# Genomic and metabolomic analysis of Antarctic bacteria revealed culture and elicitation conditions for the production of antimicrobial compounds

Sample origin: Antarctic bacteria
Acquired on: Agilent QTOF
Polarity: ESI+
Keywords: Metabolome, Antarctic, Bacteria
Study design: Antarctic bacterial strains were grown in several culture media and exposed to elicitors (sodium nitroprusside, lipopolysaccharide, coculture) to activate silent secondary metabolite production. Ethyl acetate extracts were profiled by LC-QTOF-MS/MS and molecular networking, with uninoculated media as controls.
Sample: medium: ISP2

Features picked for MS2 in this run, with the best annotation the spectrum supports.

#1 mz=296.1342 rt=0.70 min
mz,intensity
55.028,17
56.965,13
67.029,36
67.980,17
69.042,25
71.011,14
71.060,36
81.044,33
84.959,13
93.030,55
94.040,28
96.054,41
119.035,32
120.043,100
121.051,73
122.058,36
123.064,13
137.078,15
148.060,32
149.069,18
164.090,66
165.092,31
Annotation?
[M+H]+ of C12H17N5O4. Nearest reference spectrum N6,N6-Dimethyladenosine, c1(N(C)C)ncnc2c1ncn2C1OC(CO)C(O)C1O; the fit is partial, so an isomer is as likely.
Peak assignments: 55.028 C2H3N2+ | 67.029 C3H3N2+ | 71.060 C3H7N2+ | 81.044 C4H5N2+ | 94.040 C4H4N3+ | 96.054 C4H6N3+ | 120.043 C7H6NO+ | 121.051 C5H5N4+

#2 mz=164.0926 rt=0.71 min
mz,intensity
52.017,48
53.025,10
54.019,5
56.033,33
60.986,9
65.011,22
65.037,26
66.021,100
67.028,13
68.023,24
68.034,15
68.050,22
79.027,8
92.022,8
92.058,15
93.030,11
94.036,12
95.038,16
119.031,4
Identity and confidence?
C7H10N5+; most likely C7H9N5 as [M+H]+. No structure assigned. Confidence 0.93.
Chance of each structure: 6-dimethylaminopurine, CN(C)c1ncnc2nc[nH]c12 as [M+H]+ (0.39) | 3-ethyl-[1,2,4]triazolo[4,3-b]pyridazin-8-amine, CCc1nnc2c(N)ccnn12 as [M+H]+ (0.06) | 3,9-dimethyladenine, Cn1cnc2c(N)nc[n+](C)c21 as [M]+ (0.03) | none of these (0.52)
Peak assignments: 52.017 C3H2N+ | 67.028 C3H3N2+ | 68.050 C4H6N+

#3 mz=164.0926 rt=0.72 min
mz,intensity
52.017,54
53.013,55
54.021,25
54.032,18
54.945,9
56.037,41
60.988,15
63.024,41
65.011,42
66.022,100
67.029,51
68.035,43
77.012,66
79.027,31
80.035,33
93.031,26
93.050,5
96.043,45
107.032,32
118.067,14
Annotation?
C7H10N5+; most likely C7H9N5 as [M+H]+. No structure assigned. Confidence 0.93.
Chance of each structure: 6-dimethylaminopurine, CN(C)c1ncnc2nc[nH]c12 as [M+H]+ (0.39) | 3-ethyl-[1,2,4]triazolo[4,3-b]pyridazin-8-amine, CCc1nnc2c(N)ccnn12 as [M+H]+ (0.05) | 3,9-dimethyladenine, Cn1cnc2c(N)nc[n+](C)c21 as [M]+ (0.04) | none of these (0.52)
Peak assignments: 52.017 C3H2N+ | 53.013 C2HN2+ | 67.029 C3H3N2+ | 77.012 C4HN2+

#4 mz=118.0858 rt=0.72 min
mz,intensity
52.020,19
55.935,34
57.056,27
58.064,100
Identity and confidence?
The ion is C5H12NO2+. Confidence 0.99.
Peak assignments: 52.020 C3H2N+ | 58.064 C3H8N+

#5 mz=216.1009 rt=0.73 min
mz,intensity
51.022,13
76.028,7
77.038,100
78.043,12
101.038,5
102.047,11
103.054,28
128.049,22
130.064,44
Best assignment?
C13H14NO2+; most likely C13H13NO2 as [M+H]+. No structure assigned. Confidence 0.73.
Chance of each structure for C13H13NO2 [M+H]+: prop-2-enyl 2-(1H-indol-3-yl)acetate, C=CCOC(=O)Cc1c[nH]c2ccccc12 (0.10) | none of these (0.90)
Peak assignments: 51.022 C4H3+ | 77.038 C6H5+ | 101.038 C8H5+ | 103.054 C8H7+ | 128.049 C9H6N+ | 130.064 C9H8N+
